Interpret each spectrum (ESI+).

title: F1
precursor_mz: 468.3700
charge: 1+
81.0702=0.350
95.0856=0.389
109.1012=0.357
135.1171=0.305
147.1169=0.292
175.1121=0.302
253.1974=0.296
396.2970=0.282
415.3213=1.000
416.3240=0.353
C27H50NO5+; most likely C27H46O5 as [M+NH4]+. No structure assigned. Estimated probability 0.83. Retention time: 4.6 min.
Peak assignments: 81.0702 C6H9+; 95.0856 C7H11+; 109.1012 C8H13+; 135.1171 C10H15+; 147.1169 C11H15+; 175.1121 C12H15O+; 415.3213 C27H43O3+ (2 H2O + NH3 lost)

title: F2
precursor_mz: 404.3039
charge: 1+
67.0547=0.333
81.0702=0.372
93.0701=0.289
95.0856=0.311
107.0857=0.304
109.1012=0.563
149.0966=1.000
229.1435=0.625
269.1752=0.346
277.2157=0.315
C21H42NO6+; most likely C21H38O6 as [M+NH4]+. No structure assigned. Estimated probability 0.93. Retention time: 4.6 min.
Peak assignments: 67.0547 C5H7+; 81.0702 C6H9+; 93.0701 C7H9+; 95.0856 C7H11+; 107.0857 C8H11+; 109.1012 C8H13+; 149.0966 C10H13O+; 229.1435 C12H21O4+; 277.2157 C18H29O2+

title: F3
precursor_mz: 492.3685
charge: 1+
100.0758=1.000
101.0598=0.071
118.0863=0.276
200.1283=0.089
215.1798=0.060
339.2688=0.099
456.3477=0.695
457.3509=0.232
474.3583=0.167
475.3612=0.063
Composition C29H50NO5+; not identified further. Class: Steroids and steroid derivatives. Estimated probability 1.00. Retention time: 4.7 min.
Peak assignments: 100.0758 C5H10NO+; 101.0598 C5H9O2+; 118.0863 C5H12NO2+; 200.1283 C10H18NO3+; 215.1798 C16H23+; 456.3477 C29H46NO3+ (2 H2O lost); 474.3583 C29H48NO4+ (H2O lost)

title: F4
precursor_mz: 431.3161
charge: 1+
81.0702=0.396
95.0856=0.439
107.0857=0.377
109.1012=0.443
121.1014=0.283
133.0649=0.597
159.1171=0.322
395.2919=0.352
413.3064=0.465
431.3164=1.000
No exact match. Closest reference: Deoxycholic acid, CC(CCC(=O)O)C1CCC2C3CCC4CC(O)CCC4(C)C3CC(O)C12C ([M+H-H2O]+ 375.2894), shifted by +56.0262 (+C3H4O). (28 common, 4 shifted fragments) Ion formula C27H43O4+. The formula is firmer than the structure. Retention time: 4.8 min.
Peak assignments: 81.0702 C6H9+; 95.0856 C7H11+; 107.0857 C8H11+; 109.1012 C8H13+; 121.1014 C9H13+; 159.1171 C12H15+; 395.2919 C27H39O2+ (2 H2O lost); 413.3064 C27H41O3+ (H2O lost); 431.3164 C27H43O4+ (precursor)

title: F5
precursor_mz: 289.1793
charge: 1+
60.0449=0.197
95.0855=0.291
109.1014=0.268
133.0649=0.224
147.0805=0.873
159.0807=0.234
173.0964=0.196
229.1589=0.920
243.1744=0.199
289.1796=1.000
C18H25O3+; most likely C18H24O3 as [M+H]+. No structure assigned. Estimated probability 0.94. Retention time: 4.8 min.
Ranked candidates for C18H24O3 [M+H]+: COC(=O)C1(C)CCCC2(C)c3cc(O)ccc3CCC12 0.14; COC(=O)C1(C)CCCC2(C)c3ccc(O)cc3CCC12 0.05; COC(=O)C1(C)CCC2c3ccc(O)cc3CCC2C1C 0.04; none of these 0.77
Peak assignments: 95.0855 C7H11+; 109.1014 C8H13+; 133.0649 C9H9O+; 147.0805 C10H11O+; 159.0807 C11H11O+; 173.0964 C12H13O+; 229.1589 C16H21O+ (C2H4O2 lost); 243.1744 C17H23O+ (CH2O2 lost); 289.1796 C18H25O3+ (precursor)

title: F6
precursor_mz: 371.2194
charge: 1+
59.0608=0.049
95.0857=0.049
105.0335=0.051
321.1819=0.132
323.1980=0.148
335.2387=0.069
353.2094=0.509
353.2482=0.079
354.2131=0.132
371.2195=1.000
C21H32NaO4+; most likely C21H32O4 as [M+Na]+. No structure assigned. Estimated probability 0.92. Retention time: 4.9 min.
Peak assignments: 95.0857 C7H11+; 105.0335 C7H5O+; 323.1980 C20H28NaO2+ (CH4O2 lost); 353.2094 C21H30NaO3+ (H2O lost); 371.2195 C21H32NaO4+ (precursor)

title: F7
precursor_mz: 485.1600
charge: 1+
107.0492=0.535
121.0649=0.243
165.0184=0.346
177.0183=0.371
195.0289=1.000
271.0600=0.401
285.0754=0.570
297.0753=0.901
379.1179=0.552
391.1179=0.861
C29H25O7+; most likely C29H24O7 as [M+H]+. No structure assigned. Class: Diarylheptanoids. Estimated probability 0.99. Retention time: 5.0 min.
Peak assignments: 107.0492 C7H7O+; 121.0649 C8H9O+; 165.0184 C8H5O4+; 177.0183 C9H5O4+; 195.0289 C9H7O5+; 271.0600 C15H11O5+; 285.0754 C16H13O5+; 297.0753 C17H13O5+; 379.1179 C22H19O6+; 391.1179 C23H19O6+ (C6H6O lost)

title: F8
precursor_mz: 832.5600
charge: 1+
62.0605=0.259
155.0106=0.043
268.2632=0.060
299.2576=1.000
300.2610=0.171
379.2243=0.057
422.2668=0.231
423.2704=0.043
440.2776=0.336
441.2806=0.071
Not annotated. Retention time: 5.0 min.

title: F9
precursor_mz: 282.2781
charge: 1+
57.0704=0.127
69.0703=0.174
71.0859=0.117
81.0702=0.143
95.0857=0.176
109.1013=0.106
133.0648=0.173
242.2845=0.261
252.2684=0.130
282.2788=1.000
Composition C18H36NO+; not identified further. Estimated probability 1.00. Retention time: 5.0 min.
Peak assignments: 57.0704 C4H9+; 69.0703 C5H9+; 71.0859 C5H11+; 81.0702 C6H9+; 95.0857 C7H11+; 109.1013 C8H13+; 252.2684 C17H34N+ (CH2O lost); 282.2788 C18H36NO+ (precursor)

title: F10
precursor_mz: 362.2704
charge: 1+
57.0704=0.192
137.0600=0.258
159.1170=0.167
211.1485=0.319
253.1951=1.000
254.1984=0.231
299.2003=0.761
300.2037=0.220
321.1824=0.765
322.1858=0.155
C22H36NO3+; most likely C22H32O3 as [M+NH4]+. No structure assigned. Class: Prenol lipids. Estimated probability 0.97. Retention time: 5.0 min.
Ranked candidates for C22H32O3 [M+NH4]+: 7beta-ethoxycallitirisic acid, CCOC1CC2C(C)(C(=O)O)CCCC2(C)c2ccc(C(C)C)cc21 0.23; CCOC(=O)C1(C)CCCC2(C)c3ccc(C(C)C)cc3C(O)CC12 0.07; none of these 0.70
Peak assignments: 57.0704 C4H9+; 137.0600 C8H9O2+; 159.1170 C12H15+; 253.1951 C19H25+; 299.2003 C20H27O2+ (C2H9NO lost)

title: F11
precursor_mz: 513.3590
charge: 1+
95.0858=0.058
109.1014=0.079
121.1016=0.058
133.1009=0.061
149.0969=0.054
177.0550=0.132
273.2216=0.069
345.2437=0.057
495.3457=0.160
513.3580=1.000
Composition C32H49O5+; not identified further. Estimated probability 1.00. Retention time: 5.0 min.
Peak assignments: 95.0858 C7H11+; 109.1014 C8H13+; 121.1016 C9H13+; 133.1009 C10H13+; 149.0969 C10H13O+; 177.0550 C10H9O3+; 273.2216 C19H29O+; 345.2437 C22H33O3+; 495.3457 C32H47O4+ (H2O lost); 513.3580 C32H49O5+ (precursor)

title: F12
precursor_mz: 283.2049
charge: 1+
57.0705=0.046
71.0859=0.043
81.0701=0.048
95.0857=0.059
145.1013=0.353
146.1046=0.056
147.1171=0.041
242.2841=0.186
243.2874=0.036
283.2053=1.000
Composition C20H27O+; not identified further. Estimated probability 1.00. Retention time: 5.1 min.
Ranked candidates for C20H28O2 [M+H-H2O]+: CC(C)(O)c1ccc2c(c1)CCC1C(C)(C=O)CCCC21C 0.13; dehydroabietic acid, CC(C)c1ccc2c(c1)CCC1C(C)(C(=O)O)CCCC21C 0.07; CC(C)(O)c1ccc2c(c1)CCC1C(C)(C)C(=O)CCC21C 0.03; none of these 0.77
Peak assignments: 57.0705 C4H9+; 71.0859 C5H11+; 81.0701 C6H9+; 95.0857 C7H11+; 145.1013 C11H13+; 147.1171 C11H15+; 283.2053 C20H27O+ (precursor)

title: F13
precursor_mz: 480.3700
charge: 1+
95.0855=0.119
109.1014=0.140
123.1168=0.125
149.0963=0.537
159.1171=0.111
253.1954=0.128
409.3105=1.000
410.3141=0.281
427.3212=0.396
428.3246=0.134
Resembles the [M+NH4]+ spectrum of trihydroxycholestanoic acid (CC(CCCC(C)C1CCC2C3C(O)CC4CC(O)CCC4(C)C3CC(O)C12C)C(=O)O, m/z 468.3684); the precursor differs by +C. (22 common, 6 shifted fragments) Likely C28H46O5, observed as [M+NH4]+. Treat the relationship as a lead only. Retention time: 5.1 min.
Peak assignments: 95.0855 C7H11+; 109.1014 C8H13+; 123.1168 C9H15+; 159.1171 C12H15+; 253.1954 C19H25+; 409.3105 C28H41O2+ (H9NO3 lost); 427.3212 C28H43O3+ (2 H2O + NH3 lost)

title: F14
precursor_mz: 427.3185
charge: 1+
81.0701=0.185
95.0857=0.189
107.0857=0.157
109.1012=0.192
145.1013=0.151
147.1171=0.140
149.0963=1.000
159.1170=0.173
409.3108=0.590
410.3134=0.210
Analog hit: 9-acetyl-17-hydroxy-10,14-dimethyl-20-oxahexacyclo[11.9.0.0<2,10>.0<4,9>.0<14, 19>.0<19,21>]docosane | CC(=O)C12CCCCC1CC1C3CC4OC45CC(O)CCC5(C)C3CCC12C | [M+H-H2O]+ | delta +58.0419 | +C3H6O. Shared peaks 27, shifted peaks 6. That gives C28H43O3+. Treat the relationship as a lead only. Possibly an in-source product of F13. Retention time: 5.1 min.
Peak assignments: 81.0701 C6H9+; 95.0857 C7H11+; 107.0857 C8H11+; 109.1012 C8H13+; 145.1013 C11H13+; 147.1171 C11H15+; 149.0963 C10H13O+; 159.1170 C12H15+; 409.3108 C28H41O2+ (H2O lost)

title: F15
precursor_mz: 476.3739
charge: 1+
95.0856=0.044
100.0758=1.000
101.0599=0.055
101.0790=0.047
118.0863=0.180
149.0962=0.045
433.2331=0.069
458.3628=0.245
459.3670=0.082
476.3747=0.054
Composition C29H50NO4+; not identified further. Class: Steroids and steroid derivatives. Estimated probability 1.00. Retention time: 5.1 min.
Peak assignments: 95.0856 C7H11+; 100.0758 C5H10NO+; 101.0599 C5H9O2+; 118.0863 C5H12NO2+; 149.0962 C10H13O+; 458.3628 C29H48NO3+ (H2O lost); 476.3747 C29H50NO4+ (precursor)

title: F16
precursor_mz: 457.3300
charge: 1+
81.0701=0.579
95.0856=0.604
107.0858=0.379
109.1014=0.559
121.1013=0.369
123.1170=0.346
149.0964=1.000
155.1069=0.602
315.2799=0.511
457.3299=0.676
Composition C29H45O4+; not identified further. Estimated probability 1.00. Retention time: 5.1 min.
Peak assignments: 81.0701 C6H9+; 95.0856 C7H11+; 107.0858 C8H11+; 109.1014 C8H13+; 121.1013 C9H13+; 123.1170 C9H15+; 149.0964 C10H13O+; 155.1069 C9H15O2+; 457.3299 C29H45O4+ (precursor)

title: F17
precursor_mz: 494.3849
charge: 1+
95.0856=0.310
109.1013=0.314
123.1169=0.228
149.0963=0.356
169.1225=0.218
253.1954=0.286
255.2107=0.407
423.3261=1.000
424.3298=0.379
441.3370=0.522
C29H52NO5+; most likely C29H48O5 as [M+NH4]+. No structure assigned. Estimated probability 0.84. Retention time: 5.2 min.
Ranked candidates for C29H48O5 [M+NH4]+: CC(C)C1CC(=O)OC(C(C)C2CCC3C4C(O)C(O)C5CC(O)CCC5(C)C4CCC23C)C1 0.10; none of these 0.90
Peak assignments: 95.0856 C7H11+; 109.1013 C8H13+; 123.1169 C9H15+; 149.0963 C10H13O+; 169.1225 C10H17O2+; 253.1954 C19H25+; 255.2107 C19H27+; 423.3261 C29H43O2+ (H9NO3 lost); 441.3370 C29H45O3+ (2 H2O + NH3 lost)

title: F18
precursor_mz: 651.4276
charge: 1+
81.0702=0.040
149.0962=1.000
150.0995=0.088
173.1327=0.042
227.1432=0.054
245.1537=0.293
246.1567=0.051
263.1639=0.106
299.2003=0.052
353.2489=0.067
Unassigned. Retention time: 5.3 min.

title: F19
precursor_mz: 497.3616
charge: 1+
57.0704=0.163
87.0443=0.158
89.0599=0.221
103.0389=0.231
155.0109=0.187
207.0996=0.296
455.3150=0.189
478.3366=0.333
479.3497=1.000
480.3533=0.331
C30H50NaO4+; most likely C30H50O4 as [M+Na]+. No structure assigned. Estimated probability 0.92. Retention time: 5.5 min.
Peak assignments: 57.0704 C4H9+; 87.0443 C4H7O2+; 103.0389 C4H7O3+; 207.0996 C10H16NaO3+; 455.3150 C27H44NaO4+ (C3H6 lost); 479.3497 C30H48NaO3+ (H2O lost)

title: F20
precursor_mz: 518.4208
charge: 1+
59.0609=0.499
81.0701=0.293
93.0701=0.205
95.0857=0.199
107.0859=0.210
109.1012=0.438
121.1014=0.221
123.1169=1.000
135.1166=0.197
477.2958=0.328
C32H56NO4+; most likely C32H52O4 as [M+NH4]+. No structure assigned. Estimated probability 0.95. Retention time: 5.6 min.
Peak assignments: 81.0701 C6H9+; 93.0701 C7H9+; 95.0857 C7H11+; 107.0859 C8H11+; 109.1012 C8H13+; 121.1014 C9H13+; 123.1169 C9H15+; 135.1166 C10H15+

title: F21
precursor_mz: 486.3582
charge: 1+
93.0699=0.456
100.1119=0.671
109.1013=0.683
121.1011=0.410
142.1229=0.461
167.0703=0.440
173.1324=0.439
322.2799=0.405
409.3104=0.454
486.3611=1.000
Composition C30H48NO4+; not identified further. Estimated probability 0.95. Retention time: 5.7 min.
Peak assignments: 93.0699 C7H9+; 100.1119 C6H14N+; 109.1013 C8H13+; 121.1011 C9H13+; 142.1229 C8H16NO+; 167.0703 C9H11O3+; 173.1324 C13H17+; 409.3104 C28H41O2+ (C2H7NO2 lost); 486.3611 C30H48NO4+ (precursor)

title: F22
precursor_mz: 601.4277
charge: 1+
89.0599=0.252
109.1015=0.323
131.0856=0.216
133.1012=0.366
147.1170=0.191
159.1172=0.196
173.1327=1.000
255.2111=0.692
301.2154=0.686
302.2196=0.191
Composition C40H57O4+; not identified further. Estimated probability 0.96. Retention time: 5.8 min.
Peak assignments: 109.1015 C8H13+; 131.0856 C10H11+; 133.1012 C10H13+; 147.1170 C11H15+; 159.1172 C12H15+; 173.1327 C13H17+; 255.2111 C19H27+; 301.2154 C20H29O2+

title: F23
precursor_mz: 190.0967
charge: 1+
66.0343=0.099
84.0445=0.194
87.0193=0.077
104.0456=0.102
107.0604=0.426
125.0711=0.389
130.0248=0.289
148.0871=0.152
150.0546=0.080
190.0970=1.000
C10H12N3O+; most likely C10H11N3O as [M+H]+. No structure assigned. Estimated probability 0.90. Retention time: 5.8 min.
Ranked candidates for C10H11N3O [M+H]+: Cc1cc(C)n2c(=O)cc(C)nc2n1 (in silico) 0.22; none of these 0.78
Peak assignments: 66.0343 C4H4N+; 84.0445 C4H6NO+; 107.0604 C6H7N2+ (C4H5NO lost); 125.0711 C6H9N2O+ (C4H3N lost); 148.0871 C8H10N3+ (C2H2O lost); 190.0970 C10H12N3O+ (precursor)

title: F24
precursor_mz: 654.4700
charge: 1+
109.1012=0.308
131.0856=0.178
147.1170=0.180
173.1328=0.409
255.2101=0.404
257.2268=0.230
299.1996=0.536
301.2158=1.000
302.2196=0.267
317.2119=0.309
C40H64NO6+; most likely C40H60O6 as [M+NH4]+. No structure assigned. Estimated probability 0.97. Retention time: 5.8 min.
Peak assignments: 109.1012 C8H13+; 131.0856 C10H11+; 147.1170 C11H15+; 173.1328 C13H17+; 255.2101 C19H27+; 257.2268 C19H29+; 299.1996 C20H27O2+; 301.2158 C20H29O2+; 317.2119 C20H29O3+

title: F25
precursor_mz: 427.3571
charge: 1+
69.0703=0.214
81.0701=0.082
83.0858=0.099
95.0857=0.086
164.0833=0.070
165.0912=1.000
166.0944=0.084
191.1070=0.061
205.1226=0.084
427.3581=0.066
Composition C29H47O2+; not identified further. Class: Prenol lipids. Estimated probability 0.99. Retention time: 5.9 min.
Peak assignments: 69.0703 C5H9+; 81.0701 C6H9+; 83.0858 C6H11+; 95.0857 C7H11+; 165.0912 C10H13O2+; 191.1070 C12H15O2+; 205.1226 C13H17O2+; 427.3581 C29H47O2+ (precursor)

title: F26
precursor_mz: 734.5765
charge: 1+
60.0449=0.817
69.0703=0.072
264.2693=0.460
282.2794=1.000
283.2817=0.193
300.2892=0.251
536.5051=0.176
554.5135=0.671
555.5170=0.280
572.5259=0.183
C40H80NO10+; most likely C40H79NO10 as [M+H]+. No structure assigned. Estimated probability 0.98. Retention time: 6.2 min.
Peak assignments: 60.0449 C2H6NO+; 69.0703 C5H9+; 264.2693 C18H34N+; 282.2794 C18H36NO+; 300.2892 C18H38NO2+; 536.5051 C34H66NO3+; 554.5135 C34H68NO4+; 572.5259 C34H70NO5+

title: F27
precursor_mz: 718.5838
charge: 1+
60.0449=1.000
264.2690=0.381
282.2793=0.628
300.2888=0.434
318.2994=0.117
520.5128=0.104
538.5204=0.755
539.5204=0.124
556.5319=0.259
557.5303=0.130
Lipid HexCer 34:0;O3 (C40H79NO9, [M+H]+); chains and positions are not fixed. Estimated probability 0.97. Retention time: 6.3 min.
Peak assignments: 60.0449 C2H6NO+; 264.2690 C18H34N+; 282.2793 C18H36NO+; 300.2888 C18H38NO2+; 318.2994 C18H40NO3+; 520.5128 C34H66NO2+; 538.5204 C34H68NO3+; 539.5204 C38H67O+; 556.5319 C34H70NO4+; 557.5303 C38H69O2+

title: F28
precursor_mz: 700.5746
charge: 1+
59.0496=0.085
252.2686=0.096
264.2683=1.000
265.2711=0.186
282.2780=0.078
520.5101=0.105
Level 3: HexCer 18:1;O2/16:0 | C40H77NO8 | [M+H]+. Retention time: 6.5 min.
Peak assignments: 59.0496 C3H7O+; 252.2686 C17H34N+; 264.2683 C18H34N+; 282.2780 C18H36NO+; 520.5101 C34H66NO2+

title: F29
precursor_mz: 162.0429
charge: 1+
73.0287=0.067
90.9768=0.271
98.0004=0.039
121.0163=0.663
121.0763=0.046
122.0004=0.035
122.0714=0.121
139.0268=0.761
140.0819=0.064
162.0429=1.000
Unassigned. Retention time: 6.9 min.

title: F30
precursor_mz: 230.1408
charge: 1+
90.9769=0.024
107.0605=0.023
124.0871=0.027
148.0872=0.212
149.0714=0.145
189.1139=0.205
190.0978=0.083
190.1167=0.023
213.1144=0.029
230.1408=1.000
Composition C12H16N5+; not identified further. Estimated probability 0.94. Retention time: 7.7 min.
Peak assignments: 107.0605 C6H7N2+; 124.0871 C6H10N3+; 148.0872 C8H10N3+ (C4H6N2 lost); 189.1139 C10H13N4+ (C2H3N lost); 213.1144 C12H13N4+ (NH3 lost); 230.1408 C12H16N5+ (precursor)

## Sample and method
Organism or sample type: Rattus norvegicus
Acquired on: Q Exactive
Study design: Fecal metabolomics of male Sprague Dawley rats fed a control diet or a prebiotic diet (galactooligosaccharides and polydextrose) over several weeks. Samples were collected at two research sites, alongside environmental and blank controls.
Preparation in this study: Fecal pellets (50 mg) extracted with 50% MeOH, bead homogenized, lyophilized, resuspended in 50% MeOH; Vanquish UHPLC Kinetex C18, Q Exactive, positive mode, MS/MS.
Material: feces
Dataset: ONR RatStudy
Keywords: Sleep Deprivation
Repository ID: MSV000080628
